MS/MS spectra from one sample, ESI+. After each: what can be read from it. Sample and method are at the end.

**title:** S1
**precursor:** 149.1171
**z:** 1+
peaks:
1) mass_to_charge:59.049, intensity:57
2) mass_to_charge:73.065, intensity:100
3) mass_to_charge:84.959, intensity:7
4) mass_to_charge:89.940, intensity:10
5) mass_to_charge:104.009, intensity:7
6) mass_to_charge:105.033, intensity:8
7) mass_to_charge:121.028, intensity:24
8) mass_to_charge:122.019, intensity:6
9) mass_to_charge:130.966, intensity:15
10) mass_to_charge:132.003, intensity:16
Ion C7H17O3+, likely [M+H]+ of C7H16O3; structure open. Class: Organooxygen compounds. Retention 6.1 min.
Annotated peaks: 73.065 C4H9O+; 59.049 C3H7O+

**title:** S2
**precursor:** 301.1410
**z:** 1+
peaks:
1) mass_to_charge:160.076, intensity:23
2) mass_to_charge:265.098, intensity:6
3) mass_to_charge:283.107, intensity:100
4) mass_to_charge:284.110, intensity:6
No annotation. Retention 5.6 min.

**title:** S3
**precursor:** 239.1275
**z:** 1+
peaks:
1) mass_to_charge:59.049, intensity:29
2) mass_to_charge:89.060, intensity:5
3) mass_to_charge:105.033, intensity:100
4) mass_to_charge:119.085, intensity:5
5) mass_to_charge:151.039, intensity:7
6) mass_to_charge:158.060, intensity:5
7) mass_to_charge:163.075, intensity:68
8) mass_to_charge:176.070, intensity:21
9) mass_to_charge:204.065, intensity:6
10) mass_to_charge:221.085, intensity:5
Ion C13H19O4+, likely [M+H]+ of C13H18O4; structure open. Retention 5.8 min.
Annotated peaks: 163.075 C10H11O2+; 151.039 C8H7O3+; 119.085 C9H11+; 105.033 C7H5O+; 89.060 C4H9O2+; 59.049 C3H7O+
Ranked candidates for C13H18O4 [M+H]+: 2-[2-(2-methoxyethoxy)ethoxy]-1-phenylethanone, COCCOCCOCC(=O)c1ccccc1: 14%; 1-(2-hydroxypropoxy)propan-2-yl benzoate, CC(O)COCC(C)OC(=O)c1ccccc1: 9%; not listed: 77%

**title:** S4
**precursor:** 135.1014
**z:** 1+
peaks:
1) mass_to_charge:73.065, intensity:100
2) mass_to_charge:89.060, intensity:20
The ion is C6H15O3+. Retention 5.5 min.
Annotated peaks: 89.060 C4H9O2+; 73.065 C4H9O+

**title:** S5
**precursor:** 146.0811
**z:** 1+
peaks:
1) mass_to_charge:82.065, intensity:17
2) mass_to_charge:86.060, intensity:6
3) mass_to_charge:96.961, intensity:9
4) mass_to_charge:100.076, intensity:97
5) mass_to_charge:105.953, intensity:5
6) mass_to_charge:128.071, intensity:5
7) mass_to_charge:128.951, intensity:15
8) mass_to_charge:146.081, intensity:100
Ion C6H12NO3+, likely [M+H]+ of C6H11NO3; structure open. Retention 6.0 min.
Annotated peaks: 146.081 C6H12NO3+ precursor; 128.071 C6H10NO2+; 100.076 C5H10NO+; 86.060 C4H8NO+; 82.065 C5H8N+
Ranked candidates for C6H11NO3 [M+H]+: CN1CC(O)CC1C(=O)O: 7%; O=C(O)C1CCC(O)CN1: 6%; not listed: 87%

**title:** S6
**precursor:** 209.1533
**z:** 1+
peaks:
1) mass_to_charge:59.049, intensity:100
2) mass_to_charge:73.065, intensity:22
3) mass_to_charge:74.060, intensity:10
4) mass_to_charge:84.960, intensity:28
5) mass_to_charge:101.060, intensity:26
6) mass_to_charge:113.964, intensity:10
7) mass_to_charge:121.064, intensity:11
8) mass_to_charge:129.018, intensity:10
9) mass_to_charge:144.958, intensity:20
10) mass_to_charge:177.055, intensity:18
The ion is C13H21O2+. Retention 6.1 min.
Annotated peaks: 121.064 C8H9O+; 101.060 C5H9O2+; 73.065 C4H9O+; 59.049 C3H7O+

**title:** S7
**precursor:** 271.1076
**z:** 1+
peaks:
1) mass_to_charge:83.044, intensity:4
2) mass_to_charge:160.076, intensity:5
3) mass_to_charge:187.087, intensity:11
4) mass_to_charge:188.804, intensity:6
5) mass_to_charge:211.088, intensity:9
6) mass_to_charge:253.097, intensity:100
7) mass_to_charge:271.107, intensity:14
Ion C15H15N2O3+, likely [M+H]+ of C15H14N2O3; structure open. Retention 5.6 min.
Annotated peaks: 271.107 C15H15N2O3+ precursor; 253.097 C15H13N2O2+; 187.087 C11H11N2O+; 160.076 C10H10NO+
Ranked candidates for C15H14N2O3 [M+H]+: O=C(NCCc1c[nH]c2ccc(O)cc12)c1ccco1 (in silico): 14%; Cn1c2c(c(=O)c3ccccc31)C(=O)N1CCCC21O: 6%; not listed: 80%

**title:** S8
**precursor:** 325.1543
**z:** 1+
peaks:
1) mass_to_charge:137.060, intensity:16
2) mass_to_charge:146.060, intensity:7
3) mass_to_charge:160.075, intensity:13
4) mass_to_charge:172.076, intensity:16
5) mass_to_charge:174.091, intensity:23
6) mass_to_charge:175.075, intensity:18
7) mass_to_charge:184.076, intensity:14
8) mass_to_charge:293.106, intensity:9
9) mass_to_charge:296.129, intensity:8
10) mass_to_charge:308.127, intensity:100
The ion is C19H21N2O3+. Retention 5.6 min.
Annotated peaks: 308.127 C19H18NO3+; 296.129 C18H18NO3+; 184.076 C12H10NO+; 175.075 C11H11O2+; 174.091 C11H12NO+; 172.076 C11H10NO+; 160.075 C10H10NO+; 146.060 C9H8NO+; 137.060 C8H9O2+

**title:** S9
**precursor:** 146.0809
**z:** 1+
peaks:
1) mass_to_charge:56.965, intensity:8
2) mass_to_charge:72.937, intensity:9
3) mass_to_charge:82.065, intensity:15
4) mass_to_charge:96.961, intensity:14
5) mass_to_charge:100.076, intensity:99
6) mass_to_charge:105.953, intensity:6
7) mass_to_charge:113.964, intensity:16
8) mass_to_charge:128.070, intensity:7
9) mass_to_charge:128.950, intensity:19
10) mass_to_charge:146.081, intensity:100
Ion C6H12NO3+, likely [M+H]+ of C6H11NO3; structure open. Class: Carboxylic acids and derivatives. Retention 5.6 min.
Annotated peaks: 146.081 C6H12NO3+ precursor; 128.070 C6H10NO2+; 100.076 C5H10NO+; 82.065 C5H8N+

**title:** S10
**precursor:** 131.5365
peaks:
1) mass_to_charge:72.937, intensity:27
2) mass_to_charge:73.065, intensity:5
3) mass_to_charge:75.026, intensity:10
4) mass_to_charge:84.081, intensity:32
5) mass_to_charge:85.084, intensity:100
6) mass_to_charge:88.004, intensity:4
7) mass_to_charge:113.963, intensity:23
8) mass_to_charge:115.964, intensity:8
No annotation. Retention 6.0 min.

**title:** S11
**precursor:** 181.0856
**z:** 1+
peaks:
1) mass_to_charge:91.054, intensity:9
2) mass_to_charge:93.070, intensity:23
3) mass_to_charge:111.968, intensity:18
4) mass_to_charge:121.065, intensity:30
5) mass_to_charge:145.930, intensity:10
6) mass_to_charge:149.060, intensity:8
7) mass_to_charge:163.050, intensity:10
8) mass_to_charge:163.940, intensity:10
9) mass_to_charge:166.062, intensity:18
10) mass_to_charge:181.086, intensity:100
The ion is C10H13O3+. Retention 6.2 min.
Annotated peaks: 181.086 C10H13O3+ precursor; 166.062 C9H10O3+•; 149.060 C9H9O2+; 121.065 C8H9O+; 93.070 C7H9+; 91.054 C7H7+

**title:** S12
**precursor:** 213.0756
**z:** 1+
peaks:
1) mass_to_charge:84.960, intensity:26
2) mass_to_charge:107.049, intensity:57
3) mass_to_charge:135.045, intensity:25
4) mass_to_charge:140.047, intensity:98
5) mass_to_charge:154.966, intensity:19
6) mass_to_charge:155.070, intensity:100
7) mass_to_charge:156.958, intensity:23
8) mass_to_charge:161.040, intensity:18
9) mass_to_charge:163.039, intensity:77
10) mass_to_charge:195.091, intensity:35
Ion C10H13O5+, likely [M+H]+ of C10H12O5; structure open. Retention 6.0 min.
Annotated peaks: 163.039 C9H7O3+; 155.070 C8H11O3+; 140.047 C7H8O3+•; 135.045 C8H7O2+; 107.049 C7H7O+
Ranked candidates for C10H12O5 [M+H]+: Danielone, COc1cc(C(=O)CO)cc(OC)c1O: 34%; not listed: 66%

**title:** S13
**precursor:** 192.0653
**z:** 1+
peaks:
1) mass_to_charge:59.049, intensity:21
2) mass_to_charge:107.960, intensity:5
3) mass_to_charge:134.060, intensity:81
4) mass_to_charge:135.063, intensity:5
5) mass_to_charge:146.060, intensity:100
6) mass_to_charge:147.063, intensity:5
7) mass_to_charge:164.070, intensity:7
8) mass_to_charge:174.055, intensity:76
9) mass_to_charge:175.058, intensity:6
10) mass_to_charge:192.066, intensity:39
Ion C10H10NO3+, likely [M+H]+ of C10H9NO3; structure open. Retention 5.5 min.
Annotated peaks: 192.066 C10H10NO3+ precursor; 174.055 C10H8NO2+; 164.070 C9H10NO2+; 146.060 C9H8NO+; 134.060 C8H8NO+

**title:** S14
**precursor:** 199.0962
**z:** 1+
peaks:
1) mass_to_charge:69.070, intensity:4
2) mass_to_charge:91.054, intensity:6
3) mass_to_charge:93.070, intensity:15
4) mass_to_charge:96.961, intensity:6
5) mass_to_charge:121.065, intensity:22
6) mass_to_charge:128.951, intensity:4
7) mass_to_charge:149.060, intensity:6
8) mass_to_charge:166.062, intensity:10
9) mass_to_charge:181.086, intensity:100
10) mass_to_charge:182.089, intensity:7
Ion C10H15O4+, likely [M+H]+ of C10H14O4; structure open. Retention 6.2 min.
Annotated peaks: 181.086 C10H13O3+; 166.062 C9H10O3+•; 149.060 C9H9O2+; 121.065 C8H9O+; 93.070 C7H9+; 91.054 C7H7+; 69.070 C5H9+

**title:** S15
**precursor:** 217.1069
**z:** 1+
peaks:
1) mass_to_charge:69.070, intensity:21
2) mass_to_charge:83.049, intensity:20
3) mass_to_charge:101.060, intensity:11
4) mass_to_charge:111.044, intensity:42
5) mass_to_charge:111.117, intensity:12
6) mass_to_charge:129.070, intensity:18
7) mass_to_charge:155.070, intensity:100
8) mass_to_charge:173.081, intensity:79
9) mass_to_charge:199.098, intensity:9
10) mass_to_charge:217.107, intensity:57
The ion is C10H17O5+. Retention 6.0 min.
Annotated peaks: 217.107 C10H17O5+ precursor; 173.081 C8H13O4+; 155.070 C8H11O3+; 111.117 C8H15+; 111.044 C6H7O2+; 101.060 C5H9O2+; 83.049 C5H7O+; 69.070 C5H9+

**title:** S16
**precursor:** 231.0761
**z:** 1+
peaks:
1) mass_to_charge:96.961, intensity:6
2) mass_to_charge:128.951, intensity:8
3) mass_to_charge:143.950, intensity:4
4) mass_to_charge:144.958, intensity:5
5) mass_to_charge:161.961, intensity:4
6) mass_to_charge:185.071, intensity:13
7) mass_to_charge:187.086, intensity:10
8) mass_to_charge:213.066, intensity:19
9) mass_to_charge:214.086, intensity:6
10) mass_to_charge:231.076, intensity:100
The ion is C12H11N2O3+. Retention 6.0 min.
Annotated peaks: 231.076 C12H11N2O3+ precursor; 213.066 C12H9N2O2+; 187.086 C11H11N2O+; 185.071 C11H9N2O+

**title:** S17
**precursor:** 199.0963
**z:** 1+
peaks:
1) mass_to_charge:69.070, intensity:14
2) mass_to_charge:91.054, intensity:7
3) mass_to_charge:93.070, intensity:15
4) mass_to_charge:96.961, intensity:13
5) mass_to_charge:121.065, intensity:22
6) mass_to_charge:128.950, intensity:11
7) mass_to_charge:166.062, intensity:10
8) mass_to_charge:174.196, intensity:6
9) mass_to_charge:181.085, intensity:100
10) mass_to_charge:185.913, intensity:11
Ion C10H15O4+, likely [M+H]+ of C10H14O4; structure open. Class: Phenols. Retention 6.0 min.
Annotated peaks: 181.085 C10H13O3+; 121.065 C8H9O+; 93.070 C7H9+; 91.054 C7H7+; 69.070 C5H9+

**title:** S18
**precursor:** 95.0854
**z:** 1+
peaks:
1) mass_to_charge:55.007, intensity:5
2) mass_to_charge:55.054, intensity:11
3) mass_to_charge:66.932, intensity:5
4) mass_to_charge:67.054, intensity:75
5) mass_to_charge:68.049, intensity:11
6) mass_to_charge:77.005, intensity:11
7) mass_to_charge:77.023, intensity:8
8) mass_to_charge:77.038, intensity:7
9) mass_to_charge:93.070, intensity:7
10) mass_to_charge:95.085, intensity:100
The ion is C7H11+. Retention 5.8 min.
Annotated peaks: 95.085 C7H11+ precursor; 67.054 C5H7+; 55.054 C4H7+

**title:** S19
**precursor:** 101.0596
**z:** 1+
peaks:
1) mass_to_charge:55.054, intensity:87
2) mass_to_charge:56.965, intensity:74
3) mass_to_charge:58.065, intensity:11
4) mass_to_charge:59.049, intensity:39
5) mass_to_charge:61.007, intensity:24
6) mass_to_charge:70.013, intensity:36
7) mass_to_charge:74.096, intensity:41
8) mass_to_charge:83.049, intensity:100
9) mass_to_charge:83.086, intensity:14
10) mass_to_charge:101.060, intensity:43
The ion is C5H9O2+. Possibly formed in the source. Retention 5.5 min.
Annotated peaks: 101.060 C5H9O2+ precursor; 83.049 C5H7O+; 59.049 C3H7O+; 55.054 C4H7+

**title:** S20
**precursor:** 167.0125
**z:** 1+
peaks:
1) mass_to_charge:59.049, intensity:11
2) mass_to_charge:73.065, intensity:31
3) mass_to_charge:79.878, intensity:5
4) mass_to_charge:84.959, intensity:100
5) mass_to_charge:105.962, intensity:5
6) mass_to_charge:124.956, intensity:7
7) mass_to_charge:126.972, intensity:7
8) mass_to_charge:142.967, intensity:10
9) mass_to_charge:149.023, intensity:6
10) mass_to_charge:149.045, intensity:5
Unknown. Retention 6.2 min.

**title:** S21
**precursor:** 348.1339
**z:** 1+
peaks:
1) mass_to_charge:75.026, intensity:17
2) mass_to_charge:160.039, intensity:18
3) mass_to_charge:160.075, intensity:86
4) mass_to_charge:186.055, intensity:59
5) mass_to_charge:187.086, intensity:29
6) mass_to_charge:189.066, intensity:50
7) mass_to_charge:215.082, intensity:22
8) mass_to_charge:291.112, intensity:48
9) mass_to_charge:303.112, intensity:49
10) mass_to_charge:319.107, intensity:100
Ion formula probably C20H18N3O3+. Retention 6.3 min.
Annotated peaks: 319.107 C19H15N2O3+; 303.112 C19H15N2O2+; 291.112 C18H15N2O2+; 215.082 C12H11N2O2+; 189.066 C10H9N2O2+; 187.086 C11H11N2O+; 186.055 C11H8NO2+; 160.075 C10H10NO+; 160.039 C9H6NO2+

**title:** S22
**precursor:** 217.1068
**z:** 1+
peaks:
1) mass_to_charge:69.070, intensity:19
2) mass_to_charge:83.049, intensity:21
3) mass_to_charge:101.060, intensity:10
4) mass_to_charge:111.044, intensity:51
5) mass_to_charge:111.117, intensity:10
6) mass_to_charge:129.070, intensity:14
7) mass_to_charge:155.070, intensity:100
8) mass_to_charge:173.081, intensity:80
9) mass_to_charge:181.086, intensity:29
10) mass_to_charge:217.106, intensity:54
The ion is C10H17O5+. Retention 6.2 min.
Annotated peaks: 217.106 C10H17O5+ precursor; 181.086 C10H13O3+; 173.081 C8H13O4+; 155.070 C8H11O3+; 111.117 C8H15+; 111.044 C6H7O2+; 101.060 C5H9O2+; 83.049 C5H7O+; 69.070 C5H9+

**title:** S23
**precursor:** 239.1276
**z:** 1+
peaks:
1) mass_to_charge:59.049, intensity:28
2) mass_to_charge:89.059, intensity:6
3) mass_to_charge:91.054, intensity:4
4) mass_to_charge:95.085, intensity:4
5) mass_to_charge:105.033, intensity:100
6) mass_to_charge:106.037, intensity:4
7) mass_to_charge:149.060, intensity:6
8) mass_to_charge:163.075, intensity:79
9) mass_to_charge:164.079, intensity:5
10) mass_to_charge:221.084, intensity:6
Ion C13H19O4+, likely [M+H]+ of C13H18O4; structure open. Retention 6.1 min.
Annotated peaks: 163.075 C10H11O2+; 149.060 C9H9O2+; 105.033 C7H5O+; 95.085 C7H11+; 91.054 C7H7+; 89.059 C4H9O2+; 59.049 C3H7O+
Ranked candidates for C13H18O4 [M+H]+: 2-[2-(2-methoxyethoxy)ethoxy]-1-phenylethanone, COCCOCCOCC(=O)c1ccccc1: 14%; 1-(2-hydroxypropoxy)propan-2-yl benzoate, CC(O)COCC(C)OC(=O)c1ccccc1: 9%; not listed: 77%

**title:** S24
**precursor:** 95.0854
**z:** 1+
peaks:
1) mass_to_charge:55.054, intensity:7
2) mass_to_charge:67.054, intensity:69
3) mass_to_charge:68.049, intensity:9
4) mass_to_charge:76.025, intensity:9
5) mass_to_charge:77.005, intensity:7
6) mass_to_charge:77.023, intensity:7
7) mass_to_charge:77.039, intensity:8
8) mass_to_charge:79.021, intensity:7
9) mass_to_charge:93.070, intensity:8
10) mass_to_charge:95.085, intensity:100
The ion is C7H11+. Retention 6.0 min.
Annotated peaks: 95.085 C7H11+ precursor; 67.054 C5H7+; 55.054 C4H7+

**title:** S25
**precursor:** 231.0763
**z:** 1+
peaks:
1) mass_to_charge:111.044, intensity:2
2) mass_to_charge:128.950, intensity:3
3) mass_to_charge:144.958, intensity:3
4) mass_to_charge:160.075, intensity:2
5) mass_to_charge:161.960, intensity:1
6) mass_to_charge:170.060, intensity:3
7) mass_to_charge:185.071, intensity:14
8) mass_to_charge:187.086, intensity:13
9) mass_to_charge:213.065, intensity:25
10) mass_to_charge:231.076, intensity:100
The ion is C12H11N2O3+. Retention 5.8 min.
Annotated peaks: 231.076 C12H11N2O3+ precursor; 213.065 C12H9N2O2+; 187.086 C11H11N2O+; 185.071 C11H9N2O+; 170.060 C11H8NO+; 160.075 C10H10NO+; 111.044 C6H7O2+

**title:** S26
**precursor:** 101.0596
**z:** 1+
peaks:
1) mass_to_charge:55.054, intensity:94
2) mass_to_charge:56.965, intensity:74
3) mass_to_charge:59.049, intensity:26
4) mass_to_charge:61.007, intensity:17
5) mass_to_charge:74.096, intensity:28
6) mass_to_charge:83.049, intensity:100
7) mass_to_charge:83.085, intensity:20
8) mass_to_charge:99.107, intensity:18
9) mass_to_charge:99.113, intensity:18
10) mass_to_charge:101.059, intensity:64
The ion is C5H9O2+. Possibly formed in the source. Retention 5.7 min.
Annotated peaks: 101.059 C5H9O2+ precursor; 83.049 C5H7O+; 59.049 C3H7O+; 55.054 C4H7+

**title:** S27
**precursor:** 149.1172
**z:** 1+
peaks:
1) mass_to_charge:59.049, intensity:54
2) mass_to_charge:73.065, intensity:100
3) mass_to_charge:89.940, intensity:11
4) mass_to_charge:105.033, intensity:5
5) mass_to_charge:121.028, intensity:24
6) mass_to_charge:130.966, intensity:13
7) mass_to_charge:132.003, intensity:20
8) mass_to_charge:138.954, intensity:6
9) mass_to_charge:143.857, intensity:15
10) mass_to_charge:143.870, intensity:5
Ion C7H17O3+, likely [M+H]+ of C7H16O3; structure open. Class: Organooxygen compounds. Retention 5.6 min.
Annotated peaks: 73.065 C4H9O+; 59.049 C3H7O+

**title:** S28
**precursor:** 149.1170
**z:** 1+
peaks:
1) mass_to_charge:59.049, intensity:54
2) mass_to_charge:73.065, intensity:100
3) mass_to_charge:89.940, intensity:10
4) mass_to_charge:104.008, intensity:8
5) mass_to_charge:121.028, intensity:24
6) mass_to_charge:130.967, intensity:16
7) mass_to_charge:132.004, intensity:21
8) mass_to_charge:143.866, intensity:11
Ion C7H17O3+, likely [M+H]+ of C7H16O3; structure open. Class: Organooxygen compounds. Retention 5.9 min.
Annotated peaks: 73.065 C4H9O+; 59.049 C3H7O+

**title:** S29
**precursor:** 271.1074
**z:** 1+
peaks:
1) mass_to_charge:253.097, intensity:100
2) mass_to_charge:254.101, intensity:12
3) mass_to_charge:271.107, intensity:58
Ion C15H15N2O3+, likely [M+H]+ of C15H14N2O3; structure open. Retention 6.1 min.
Annotated peaks: 271.107 C15H15N2O3+ precursor; 253.097 C15H13N2O2+
Ranked candidates for C15H14N2O3 [M+H]+: O=C(NCCc1c[nH]c2ccc(O)cc12)c1ccco1 (in silico): 14%; Cn1c2c(c(=O)c3ccccc31)C(=O)N1CCCC21O: 6%; not listed: 80%

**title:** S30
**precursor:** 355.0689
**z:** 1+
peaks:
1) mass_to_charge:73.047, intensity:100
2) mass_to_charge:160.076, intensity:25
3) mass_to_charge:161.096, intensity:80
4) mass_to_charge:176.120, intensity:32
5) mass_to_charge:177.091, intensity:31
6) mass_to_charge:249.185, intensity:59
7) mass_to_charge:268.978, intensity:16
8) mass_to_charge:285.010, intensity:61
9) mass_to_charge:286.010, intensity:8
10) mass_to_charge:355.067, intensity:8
Not annotated. Retention 6.0 min.

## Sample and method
Listed for the study as a whole: Aspergillaceae sp., Meruliaceae sp.
MS platform: Q Exactive Plus
Study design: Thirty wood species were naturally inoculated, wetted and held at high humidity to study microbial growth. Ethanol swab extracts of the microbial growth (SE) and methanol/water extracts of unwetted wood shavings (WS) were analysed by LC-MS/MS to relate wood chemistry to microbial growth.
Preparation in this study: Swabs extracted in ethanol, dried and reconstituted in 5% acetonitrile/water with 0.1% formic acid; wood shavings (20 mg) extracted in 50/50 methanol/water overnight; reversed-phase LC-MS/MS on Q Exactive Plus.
Material: unwetted wood shavings
Extract: 50/50 methanol/water
Title: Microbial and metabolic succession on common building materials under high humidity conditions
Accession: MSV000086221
